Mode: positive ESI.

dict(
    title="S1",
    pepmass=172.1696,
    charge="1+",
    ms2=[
    (55.055, 1, "C4H7+"),
    (57.071, 8, "C4H9+"),
    (59.050, 5, "C3H7O+"),
    (60.045, 4, "C2H6NO+"),
    (67.055, 7, "C5H7+"),
    (69.071, 1, "C5H9+"),
    (71.050, 2, "C4H7O+"),
    (71.086, 1, "C5H11+"),
    (73.029, 2),
    (74.061, 1, "C3H8NO+ (loss of C7H14)"),
    (74.097, 2, "C4H12N+ (loss of C6H10O)"),
    (81.071, 1, "C6H9+ (loss of C4H13NO)"),
    (83.086, 1, "C6H11+ (loss of C4H11NO)"),
    (88.076, 4, "C4H10NO+ (loss of C6H12)"),
    (95.086, 2, "C7H11+ (loss of C3H11NO)"),
    (101.060, 1),
    (102.092, 3, "C5H12NO+ (loss of C5H10)"),
    (109.102, 15, "C8H13+ (loss of C2H9NO)"),
    (111.081, 1),
    (113.060, 2),
    (116.107, 19, "C6H14NO+ (loss of C4H8)"),
    (117.070, 1),
    (130.159, 8, "C8H20N+ (loss of C2H2O)"),
    (131.086, 3),
    (145.101, 3),
    (148.977, 1),
    (149.940, 1),
    (172.170, 100, "C10H22NO+ precursor")
]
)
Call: Ion C10H22NO+, likely [M+H]+ of C10H21NO; structure open. Estimated probability 1.00. RT = 9.2 min.
Candidates for C10H21NO [M+H]+, with the chance of each: 10% N,N-Dibutylacetamide, CCCCN(CCCC)C(C)=O; 90% something else

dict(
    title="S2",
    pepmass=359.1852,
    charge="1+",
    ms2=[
    (57.035, 11, "C3H5O+"),
    (59.050, 100, "C3H7O+"),
    (67.055, 11, "C5H7+"),
    (81.034, 22, "C5H5O+"),
    (81.071, 14, "C6H9+"),
    (83.050, 18, "C5H7O+"),
    (87.045, 19, "C4H7O2+"),
    (90.056, 17),
    (93.070, 11, "C7H9+"),
    (95.086, 17, "C7H11+"),
    (97.065, 14, "C6H9O+"),
    (99.045, 12, "C5H7O2+"),
    (107.086, 11, "C8H11+"),
    (109.029, 37, "C6H5O2+"),
    (109.065, 13, "C7H9O+"),
    (109.102, 10, "C8H13+"),
    (111.044, 25, "C6H7O2+"),
    (119.086, 11, "C9H11+"),
    (121.102, 12),
    (125.024, 22, "C6H5O3+"),
    (127.039, 14, "C6H7O3+"),
    (133.101, 11),
    (139.075, 14, "C8H11O2+"),
    (149.060, 10, "C9H9O2+"),
    (167.070, 19, "C9H11O3+"),
    (239.144, 11, "C17H19O+"),
    (281.154, 12, "C19H21O2+ (loss of C2H6O3)"),
    (299.165, 16, "C19H23O3+ (loss of C2H4O2)")
]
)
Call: Composition C21H27O5+; not identified further. Estimated probability 1.00. RT = 9.2 min

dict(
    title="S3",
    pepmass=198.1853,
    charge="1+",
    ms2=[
    (55.055, 3),
    (57.071, 7, "C4H9+"),
    (67.055, 2),
    (69.071, 5, "C5H9+"),
    (81.071, 4),
    (83.086, 7, "C6H11+"),
    (91.055, 3),
    (93.071, 3),
    (95.086, 5, "C7H11+"),
    (97.065, 3),
    (97.102, 4, "C7H13+"),
    (100.076, 2),
    (102.092, 16),
    (107.086, 4),
    (109.102, 4, "C8H13+ (loss of C4H11NO)"),
    (111.081, 3),
    (114.092, 2),
    (119.086, 7),
    (120.089, 2),
    (121.101, 3),
    (123.081, 4),
    (125.096, 2),
    (137.096, 4),
    (139.075, 3),
    (158.154, 100, "C9H20NO+ (loss of C3H4)"),
    (163.148, 5, "C12H19+ (loss of H2O + NH3)"),
    (181.159, 3),
    (198.185, 24, "C12H24NO+ precursor")
]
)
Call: Composition C12H24NO+; not identified further. Estimated probability 1.00. RT = 9.3 min

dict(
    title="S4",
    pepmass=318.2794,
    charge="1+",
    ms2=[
    (57.071, 4),
    (71.086, 3),
    (81.071, 2),
    (88.076, 4),
    (95.086, 3),
    (100.113, 14, "C6H14N+"),
    (106.087, 10),
    (119.086, 3),
    (121.101, 3),
    (133.101, 2),
    (171.116, 3),
    (187.148, 2),
    (199.112, 3),
    (203.143, 3),
    (217.123, 2),
    (219.174, 100, "C15H23O+ (loss of C6H13N)"),
    (220.178, 11),
    (259.133, 3),
    (273.150, 2),
    (301.180, 2)
]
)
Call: Composition C21H36NO+; not identified further. Estimated probability 1.00. RT = 9.3 min

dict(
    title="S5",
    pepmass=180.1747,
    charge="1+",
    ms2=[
    (55.055, 10, "C4H7+"),
    (67.055, 12, "C5H7+"),
    (69.071, 10, "C5H9+"),
    (79.055, 13, "C6H7+"),
    (81.071, 20, "C6H9+ (loss of C6H13N)"),
    (83.086, 13, "C6H11+ (loss of C6H11N)"),
    (93.070, 26, "C7H9+ (loss of C5H13N)"),
    (95.086, 21, "C7H11+ (loss of C5H11N)"),
    (97.065, 9),
    (97.102, 9, "C7H13+ (loss of C5H9N)"),
    (105.070, 8),
    (107.086, 40, "C8H11+ (loss of C4H11N)"),
    (109.102, 11, "C8H13+ (loss of C4H9N)"),
    (116.972, 14),
    (119.086, 11),
    (121.065, 18),
    (121.101, 50),
    (123.081, 25),
    (125.060, 8),
    (133.101, 8),
    (135.081, 14),
    (135.117, 15, "C10H15+ (loss of C2H7N)"),
    (137.096, 12),
    (139.075, 12),
    (151.112, 12),
    (163.112, 15),
    (163.148, 17, "C12H19+ (loss of NH3)"),
    (180.175, 100, "C12H22N+ precursor")
]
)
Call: Composition C12H22N+; not identified further. Estimated probability 1.00. RT = 9.4 min

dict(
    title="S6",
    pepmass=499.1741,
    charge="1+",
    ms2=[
    (55.055, 18, "C4H7+"),
    (67.055, 31, "C5H7+"),
    (69.071, 20, "C5H9+"),
    (71.050, 16, "C4H7O+"),
    (79.055, 24, "C6H7+"),
    (81.071, 43, "C6H9+"),
    (83.086, 24, "C6H11+"),
    (93.071, 38, "C7H9+"),
    (95.050, 16, "C6H7O+"),
    (95.086, 85, "C7H11+"),
    (97.102, 15, "C7H13+"),
    (105.070, 18, "C8H9+"),
    (107.086, 35, "C8H11+"),
    (109.102, 30, "C8H13+"),
    (119.086, 16, "C9H11+"),
    (121.101, 30),
    (123.080, 17),
    (131.087, 19),
    (133.101, 15),
    (135.117, 16, "C10H15+"),
    (137.096, 16, "C9H13O+"),
    (149.096, 31, "C10H13O+"),
    (175.114, 14),
    (291.232, 22),
    (293.247, 24),
    (323.258, 28),
    (339.237, 14),
    (499.171, 100, "C25H32KO8+ precursor")
]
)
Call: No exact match. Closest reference: syringaresinol, COc1cc(C2OCC3C(c4cc(OC)c(O)c(OC)c4)OCC23)cc(OC)c1O ([M+K]+ 457.1259), shifted by +42.0470 (+C3H6). That gives C25H32O8 ([M+K]+). The formula is firmer than the structure. RT = 9.4 min

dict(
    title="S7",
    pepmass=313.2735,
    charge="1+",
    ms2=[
    (55.055, 10, "C4H7+"),
    (57.034, 24, "C3H5O+"),
    (57.071, 60, "C4H9+"),
    (67.055, 13, "C5H7+"),
    (69.071, 17, "C5H9+"),
    (71.086, 47, "C5H11+"),
    (81.071, 23, "C6H9+"),
    (83.050, 6, "C5H7O+"),
    (83.086, 19, "C6H11+"),
    (85.065, 6, "C5H9O+"),
    (85.102, 32, "C6H13+"),
    (89.060, 5),
    (93.071, 6, "C7H9+"),
    (95.086, 33, "C7H11+"),
    (97.065, 5, "C6H9O+"),
    (97.102, 10, "C7H13+"),
    (105.070, 5, "C8H9+"),
    (107.086, 8, "C8H11+"),
    (109.065, 6, "C7H9O+"),
    (109.102, 19, "C8H13+"),
    (119.086, 7, "C9H11+"),
    (121.101, 8),
    (123.081, 6),
    (123.117, 9, "C9H15+"),
    (133.101, 8),
    (203.107, 6),
    (257.247, 8, "C16H33O2+ (loss of C3H4O)"),
    (313.274, 100, "C19H37O3+ precursor")
]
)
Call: Composition C19H37O3+; not identified further. Likely class: Glycerolipids. Estimated probability 1.00. RT = 9.4 min

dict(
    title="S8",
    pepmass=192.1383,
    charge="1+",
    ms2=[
    (72.045, 4, "C3H6NO+"),
    (91.055, 5, "C7H7+"),
    (93.071, 2),
    (100.076, 7, "C5H10NO+ (loss of C7H8)"),
    (105.070, 4),
    (107.086, 2),
    (109.065, 5, "C7H9O+ (loss of C5H9N)"),
    (119.049, 100, "C8H7O+ (loss of C4H11N)"),
    (119.086, 5),
    (120.053, 7),
    (131.086, 2),
    (133.101, 7),
    (147.117, 6),
    (149.096, 2),
    (151.112, 3),
    (175.112, 4),
    (192.138, 80, "C12H18NO+ precursor")
]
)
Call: Tentative: DEET (C12H17NO, [M+H]+), CCN(CC)C(=O)c1cccc(C)c1, or a close isomer. Compound class: Benzenoids / Benzene and substituted derivatives. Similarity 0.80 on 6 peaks. RT = 9.4 min

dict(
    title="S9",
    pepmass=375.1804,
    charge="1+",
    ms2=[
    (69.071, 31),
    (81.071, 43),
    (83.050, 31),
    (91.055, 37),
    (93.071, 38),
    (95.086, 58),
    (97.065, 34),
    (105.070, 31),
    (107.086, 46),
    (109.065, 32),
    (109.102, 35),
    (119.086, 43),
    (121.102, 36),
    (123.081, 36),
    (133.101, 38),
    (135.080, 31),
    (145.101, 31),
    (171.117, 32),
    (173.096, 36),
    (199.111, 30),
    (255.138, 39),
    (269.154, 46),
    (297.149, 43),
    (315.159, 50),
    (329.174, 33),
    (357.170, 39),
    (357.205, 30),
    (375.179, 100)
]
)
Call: No confident match or formula. RT = 9.4 min

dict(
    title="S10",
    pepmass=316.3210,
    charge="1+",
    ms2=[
    (57.071, 8, "C4H9+"),
    (70.066, 5, "C4H8N+"),
    (71.086, 6, "C5H11+"),
    (85.102, 3, "C6H13+"),
    (88.076, 14, "C4H10NO+"),
    (106.087, 28, "C4H12NO2+"),
    (121.101, 1),
    (123.081, 1),
    (185.132, 1),
    (197.133, 1),
    (215.107, 1),
    (221.153, 1),
    (231.138, 1),
    (243.102, 1),
    (249.149, 1),
    (256.264, 1),
    (257.154, 1),
    (267.159, 1),
    (271.169, 1),
    (298.311, 1, "C19H40NO+ (loss of H2O)"),
    (299.163, 1),
    (316.321, 100, "C19H42NO2+ precursor")
]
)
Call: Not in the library, but it fragments like 2,2'-(Tetradecylimino)diethanol (CCCCCCCCCCCCCCN(CCO)CCO) offset by +14.0157 = +CH2. That gives C19H41NO2 ([M+H]+). The link is tentative. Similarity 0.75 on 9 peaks. RT = 9.5 min

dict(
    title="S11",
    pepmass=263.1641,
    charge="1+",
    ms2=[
    (81.071, 20, "C6H9+"),
    (93.071, 20, "C7H9+"),
    (95.086, 23, "C7H11+"),
    (105.070, 18, "C8H9+"),
    (107.086, 25, "C8H11+"),
    (109.102, 19, "C8H13+"),
    (119.086, 30, "C9H11+"),
    (121.101, 27),
    (123.081, 23),
    (133.101, 26),
    (135.081, 17, "C9H11O+"),
    (137.096, 18, "C9H13O+"),
    (143.085, 18, "C11H11+"),
    (147.080, 18, "C10H11O+"),
    (147.117, 23, "C11H15+"),
    (157.101, 21, "C12H13+"),
    (159.117, 19, "C12H15+"),
    (161.096, 25, "C11H13O+"),
    (175.112, 24, "C12H15O+ (loss of C4H8O2)"),
    (189.091, 25, "C12H13O2+ (loss of C4H10O)"),
    (189.127, 18, "C13H17O+ (loss of C3H6O2)"),
    (203.070, 16),
    (203.107, 47, "C13H15O2+ (loss of C3H8O)"),
    (203.143, 21, "C14H19O+ (loss of C2H4O2)"),
    (217.122, 17, "C14H17O2+ (loss of C2H6O)"),
    (217.158, 17, "C15H21O+ (loss of CH2O2)"),
    (245.153, 36, "C16H21O2+ (loss of H2O)"),
    (263.164, 100, "C16H23O3+ precursor")
]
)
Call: Composition C16H23O3+; not identified further. Estimated probability 1.00. RT = 9.5 min

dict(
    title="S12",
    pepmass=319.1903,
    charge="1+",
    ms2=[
    (81.071, 12, "C6H9+"),
    (93.070, 13, "C7H9+"),
    (95.086, 14, "C7H11+"),
    (100.113, 17),
    (107.085, 12, "C8H11+"),
    (109.065, 13, "C7H9O+"),
    (119.086, 13, "C9H11+"),
    (123.081, 15),
    (133.101, 13),
    (145.101, 14, "C11H13+"),
    (157.101, 14, "C12H13+"),
    (171.117, 17, "C13H15+"),
    (185.132, 14, "C14H17+"),
    (199.112, 21, "C14H15O+"),
    (213.127, 16, "C15H17O+"),
    (217.123, 12, "C14H17O2+"),
    (219.174, 100, "C15H23O+"),
    (220.177, 29),
    (227.107, 14),
    (231.137, 14),
    (241.122, 14, "C16H17O2+ (loss of C3H10O2)"),
    (259.133, 27, "C16H19O3+ (loss of C3H8O)"),
    (259.169, 13, "C17H23O2+ (loss of C2H4O2)"),
    (273.184, 14),
    (287.128, 22),
    (301.143, 12),
    (301.180, 17, "C19H25O3+ (loss of H2O)"),
    (319.190, 37, "C19H27O4+ precursor")
]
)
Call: Composition C19H27O4+; not identified further. Estimated probability 0.99. RT = 9.5 min

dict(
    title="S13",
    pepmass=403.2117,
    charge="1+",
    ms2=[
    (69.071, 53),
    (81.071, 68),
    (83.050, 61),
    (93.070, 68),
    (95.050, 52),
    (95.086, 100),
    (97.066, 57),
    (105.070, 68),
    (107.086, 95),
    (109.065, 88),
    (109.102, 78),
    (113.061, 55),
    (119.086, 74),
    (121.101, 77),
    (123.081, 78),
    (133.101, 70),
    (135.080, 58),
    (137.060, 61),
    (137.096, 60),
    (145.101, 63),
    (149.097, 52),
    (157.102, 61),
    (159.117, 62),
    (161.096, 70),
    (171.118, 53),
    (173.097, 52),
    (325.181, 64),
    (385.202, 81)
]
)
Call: No confident match or formula. RT = 9.6 min

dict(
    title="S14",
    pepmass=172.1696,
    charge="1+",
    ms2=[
    (55.055, 1, "C4H7+"),
    (57.071, 4, "C4H9+"),
    (59.050, 2, "C3H7O+"),
    (60.045, 6, "C2H6NO+"),
    (67.055, 11, "C5H7+"),
    (69.071, 2, "C5H9+"),
    (71.050, 3, "C4H7O+"),
    (74.097, 4, "C4H12N+ (loss of C6H10O)"),
    (81.071, 2, "C6H9+ (loss of C4H13NO)"),
    (83.086, 2, "C6H11+ (loss of C4H11NO)"),
    (91.055, 1),
    (95.086, 2, "C7H11+ (loss of C3H11NO)"),
    (109.102, 21, "C8H13+ (loss of C2H9NO)"),
    (111.045, 1),
    (111.081, 2),
    (113.060, 3),
    (116.107, 16, "C6H14NO+ (loss of C4H8)"),
    (117.070, 2),
    (119.086, 2),
    (130.159, 12, "C8H20N+ (loss of C2H2O)"),
    (131.086, 4),
    (145.065, 2),
    (145.101, 5),
    (148.977, 2),
    (149.940, 3),
    (155.107, 2),
    (158.109, 1),
    (172.169, 100, "C10H22NO+ precursor")
]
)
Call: Ion C10H22NO+, likely [M+H]+ of C10H21NO; structure open. Estimated probability 0.99. RT = 9.6 min.
Candidates for C10H21NO [M+H]+, with the chance of each: 10% N,N-Dibutylacetamide, CCCCN(CCCC)C(C)=O; 90% something else

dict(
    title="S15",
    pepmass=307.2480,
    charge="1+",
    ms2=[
    (57.071, 25, "C4H9+"),
    (59.050, 100, "C3H7O+"),
    (69.071, 3),
    (71.086, 13, "C5H11+"),
    (81.071, 4),
    (89.060, 30, "C4H9O2+"),
    (95.086, 5, "C7H11+"),
    (107.086, 3),
    (109.065, 3),
    (109.102, 3),
    (115.112, 9, "C7H15O+"),
    (117.091, 5, "C6H13O2+"),
    (119.086, 4),
    (121.029, 6),
    (121.101, 3),
    (123.081, 4),
    (133.086, 9),
    (133.101, 3),
    (137.060, 3),
    (145.101, 4),
    (159.117, 4),
    (173.096, 3),
    (173.154, 6, "C10H21O2+"),
    (187.112, 4),
    (195.123, 5, "C8H19O5+"),
    (215.107, 3),
    (247.133, 4),
    (289.181, 4)
]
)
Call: Ion C16H35O5+, likely [M+H]+ of C16H34O5; structure open. Likely class: Organooxygen compounds. Estimated probability 0.98. RT = 9.7 min.
Candidates for C16H34O5 [M+H]+, with the chance of each: 23% 3-[3-[3-(3-butoxypropoxy)propoxy]propoxy]propan-1-ol, CCCCOCCCOCCCOCCCOCCCO; 14% CCCCOCC(C)OCC(C)OCC(C)OCC(C)O; 63% something else

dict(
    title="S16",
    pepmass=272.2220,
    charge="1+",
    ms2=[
    (57.070, 10, "C4H9+"),
    (67.054, 21, "C5H7+"),
    (69.070, 14, "C5H9+"),
    (79.054, 13, "C6H7+"),
    (81.071, 28, "C6H9+"),
    (83.086, 12, "C6H11+"),
    (85.065, 15, "C5H9O+"),
    (93.070, 12, "C7H9+"),
    (95.086, 26, "C7H11+"),
    (97.065, 11, "C6H9O+"),
    (97.102, 11, "C7H13+"),
    (107.086, 13, "C8H11+"),
    (109.102, 13, "C8H13+"),
    (111.044, 27, "C6H7O2+"),
    (111.081, 10, "C7H11O+"),
    (119.086, 12, "C9H11+"),
    (121.101, 40),
    (125.060, 32, "C7H9O2+"),
    (135.117, 36, "C10H15+"),
    (145.101, 22, "C11H13+"),
    (163.112, 90),
    (177.164, 20, "C13H21+ (loss of C2H9NO3)"),
    (191.107, 15),
    (194.190, 21, "C13H24N+ (loss of C2H6O3)"),
    (195.138, 33, "C12H19O2+ (loss of C3H11NO)"),
    (195.175, 13, "C13H23O+ (loss of C2H7NO2)"),
    (209.117, 22),
    (240.196, 100, "C14H26NO2+ (loss of CH4O)")
]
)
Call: Composition C15H30NO3+; not identified further. Estimated probability 1.00. RT = 9.9 min

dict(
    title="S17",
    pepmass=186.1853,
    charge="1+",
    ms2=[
    (55.055, 1, "C4H7+"),
    (57.071, 7, "C4H9+"),
    (67.055, 3, "C5H7+"),
    (69.071, 3, "C5H9+"),
    (71.086, 2, "C5H11+"),
    (74.061, 4, "C3H8NO+"),
    (81.071, 2, "C6H9+"),
    (83.086, 2, "C6H11+"),
    (85.066, 2, "C5H9O+"),
    (88.076, 14, "C4H10NO+ (loss of C7H14)"),
    (95.050, 1),
    (95.086, 2, "C7H11+ (loss of C4H13NO)"),
    (97.065, 1, "C6H9O+ (loss of C5H15N)"),
    (102.092, 8, "C5H12NO+ (loss of C6H12)"),
    (105.071, 1),
    (109.065, 2),
    (109.102, 4, "C8H13+ (loss of C3H11NO)"),
    (116.107, 3, "C6H14NO+ (loss of C5H10)"),
    (127.076, 2),
    (130.123, 3, "C7H16NO+ (loss of C4H8)"),
    (131.086, 3),
    (144.138, 1, "C8H18NO+ (loss of C3H6)"),
    (145.065, 2),
    (145.101, 6),
    (159.081, 4),
    (159.117, 4),
    (172.088, 1),
    (186.185, 100, "C11H24NO+ precursor")
]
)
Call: Ion C11H24NO+, likely [M+H]+ of C11H23NO; structure open. Estimated probability 0.97. RT = 9.9 min.
Candidates for C11H23NO [M+H]+, with the chance of each: 27% undecanamide, CCCCCCCCCCC(N)=O; 73% something else

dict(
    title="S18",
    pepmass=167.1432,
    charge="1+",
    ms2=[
    (55.019, 11, "C3H3O+"),
    (55.055, 27, "C4H7+"),
    (57.034, 13, "C3H5O+"),
    (67.055, 22, "C5H7+"),
    (69.071, 60, "C5H9+ (loss of C6H10O)"),
    (71.050, 15, "C4H7O+ (loss of C7H12)"),
    (79.055, 26, "C6H7+ (loss of C5H12O)"),
    (81.071, 46, "C6H9+ (loss of C5H10O)"),
    (83.050, 15, "C5H7O+ (loss of C6H12)"),
    (83.086, 52, "C6H11+ (loss of C5H8O)"),
    (93.070, 63, "C7H9+ (loss of C4H10O)"),
    (95.086, 34, "C7H11+ (loss of C4H8O)"),
    (97.065, 33, "C6H9O+ (loss of C5H10)"),
    (107.050, 15),
    (107.086, 75, "C8H11+ (loss of C3H8O)"),
    (109.065, 17, "C7H9O+ (loss of C4H10)"),
    (109.102, 24, "C8H13+ (loss of C3H6O)"),
    (111.081, 28, "C7H11O+ (loss of C4H8)"),
    (121.065, 12),
    (121.101, 80),
    (123.117, 19, "C9H15+ (loss of C2H4O)"),
    (125.060, 18),
    (125.096, 17, "C8H13O+ (loss of C3H6)"),
    (139.039, 10),
    (139.112, 29, "C9H15O+ (loss of C2H4)"),
    (149.096, 33),
    (149.133, 85, "C11H17+ (loss of H2O)"),
    (167.143, 100, "C11H19O+ precursor")
]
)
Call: Composition C11H19O+; not identified further. Estimated probability 1.00. RT = 10.0 min

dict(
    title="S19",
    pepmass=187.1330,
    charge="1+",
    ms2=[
    (55.055, 11, "C4H7+"),
    (57.071, 12, "C4H9+"),
    (59.050, 18, "C3H7O+"),
    (67.055, 23, "C5H7+"),
    (71.050, 16, "C4H7O+"),
    (81.071, 64, "C6H9+"),
    (83.086, 36, "C6H11+"),
    (85.066, 11, "C5H9O+"),
    (88.076, 13),
    (91.055, 11, "C7H7+ (loss of C3H12O3)"),
    (93.070, 21, "C7H9+ (loss of C3H10O3)"),
    (95.086, 10, "C7H11+ (loss of C3H8O3)"),
    (97.102, 12, "C7H13+ (loss of C3H6O3)"),
    (102.092, 9),
    (105.070, 9, "C8H9+ (loss of C2H10O3)"),
    (109.065, 8, "C7H9O+ (loss of C3H10O2)"),
    (109.102, 16, "C8H13+ (loss of C2H6O3)"),
    (111.081, 9, "C7H11O+ (loss of C3H8O2)"),
    (123.117, 100, "C9H15+ (loss of CH2O2 + H2O)"),
    (124.121, 8),
    (127.112, 15, "C8H15O+ (loss of C2H4O2)"),
    (131.086, 16),
    (133.101, 33),
    (145.101, 23),
    (151.112, 8, "C10H15O+ (loss of 2 H2O)"),
    (159.081, 15),
    (159.117, 21),
    (187.132, 23, "C10H19O3+ precursor")
]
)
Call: Composition C10H19O3+; not identified further. May be an in-source fragment. Estimated probability 1.00. RT = 10.0 min

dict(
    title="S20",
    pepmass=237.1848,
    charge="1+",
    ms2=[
    (69.071, 30, "C5H9+"),
    (81.071, 23, "C6H9+"),
    (93.070, 23, "C7H9+"),
    (95.086, 48, "C7H11+"),
    (107.086, 56, "C8H11+"),
    (109.102, 71, "C8H13+"),
    (111.081, 28, "C7H11O+"),
    (119.086, 24, "C9H11+"),
    (121.101, 67),
    (123.081, 36),
    (133.101, 21),
    (135.080, 27, "C9H11O+"),
    (135.117, 30, "C10H15+"),
    (137.096, 74, "C9H13O+"),
    (149.096, 25, "C10H13O+ (loss of C5H12O)"),
    (151.112, 35, "C10H15O+ (loss of C5H10O)"),
    (159.117, 28, "C12H15+ (loss of C3H10O2)"),
    (161.132, 37, "C12H17+ (loss of C3H8O2)"),
    (163.112, 22, "C11H15O+ (loss of C4H10O)"),
    (172.990, 21),
    (177.091, 36),
    (177.127, 51, "C12H17O+ (loss of C3H8O)"),
    (177.164, 45, "C13H21+ (loss of C2H4O2)"),
    (179.107, 23, "C11H15O2+ (loss of C4H10)"),
    (179.143, 51, "C12H19O+ (loss of C3H6O)"),
    (191.143, 25, "C13H19O+ (loss of C2H6O)"),
    (219.174, 44, "C15H23O+ (loss of H2O)"),
    (237.185, 100, "C15H25O2+ precursor")
]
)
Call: Composition C15H25O2+; not identified further. Likely class: Prenol lipids. Estimated probability 1.00. RT = 10.0 min

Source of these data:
Listed for the study as a whole: Synechococcus, environmental samples
Instrument: Q Exactive
Method: Pos mode, MS2
Data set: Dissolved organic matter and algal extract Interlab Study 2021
Tags: Marine water, Phytoplankton
